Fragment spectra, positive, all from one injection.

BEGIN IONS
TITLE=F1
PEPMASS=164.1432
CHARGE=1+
105.034 2
106.038 2
135.104 5 C9H13N+•
149.120 8 C10H15N+•
155.116 1
164.143 100 C11H18N+ precursor
END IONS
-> The ion is C11H18N+. (p = 0.99). It comes off at 795 s. Energy setting: 40.

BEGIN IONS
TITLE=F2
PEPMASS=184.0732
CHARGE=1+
60.082 19 C3H10N+
72.081 22 C4H10N+
84.081 11 C5H10N+
86.097 78 C5H12N+
96.081 35
98.097 28
98.984 15 H4O4P+
125.000 59 C2H6O4P+
139.123 40
184.073 100 C5H15NO4P+ precursor
END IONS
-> The ion is C5H15NO4P+. Class: Organonitrogen compounds. May be an in-source fragment. (p = 1.00). It comes off at 797 s. Energy setting: 40.

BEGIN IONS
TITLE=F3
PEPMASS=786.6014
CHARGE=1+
60.082 5 C3H10N+
71.074 3
86.097 28 C5H12N+
98.984 3
125.000 17 C2H6O4P+
184.073 100 C5H15NO4P+
END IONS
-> PC 36:2, C44H84NO8P, [M+H]+; phosphatidylcholine by its class-specific fragments. Sum composition; the individual chains are not resolved. It comes off at 797 s. Energy setting: 40.

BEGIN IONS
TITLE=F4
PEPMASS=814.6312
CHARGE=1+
60.082 5 C3H10N+
71.074 3
86.097 27 C5H12N+
98.984 4 H4O4P+
125.000 20 C2H6O4P+
184.073 100 C5H15NO4P+
END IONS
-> Fragments are those of a phosphatidylcholine. Mass fits PC 38:2, C46H88NO8P, as [M+H]+. Only the total of carbons and double bonds is known. It comes off at 796 s. Energy setting: 40.

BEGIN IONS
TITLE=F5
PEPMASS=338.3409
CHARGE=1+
55.055 27 C4H7+
57.071 29 C4H9+
69.071 40 C5H9+
81.071 24 C6H9+
83.086 34 C6H11+
95.086 24 C7H11+
97.102 31 C7H13+
171.138 21
303.305 26 C22H39+
338.341 100 C22H44NO+ precursor
END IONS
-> Lipid FA 22:1 amide (C22H43NO, [M+H]+); chains and positions are not fixed. (p = 0.92). It comes off at 795 s. Energy setting: 40.

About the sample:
Organism: Mus musculus
Mass spectrometer: Thermo Q Exactive Plus Orbitrap
Treatment: sham surgery (control)
Genotype: Fgf21 floxed control (wild type)
Time: 3 days post-surgery
Material: heart
Method: positive ion mode, reversed phase C18
Sample: sample source: Heart
Title: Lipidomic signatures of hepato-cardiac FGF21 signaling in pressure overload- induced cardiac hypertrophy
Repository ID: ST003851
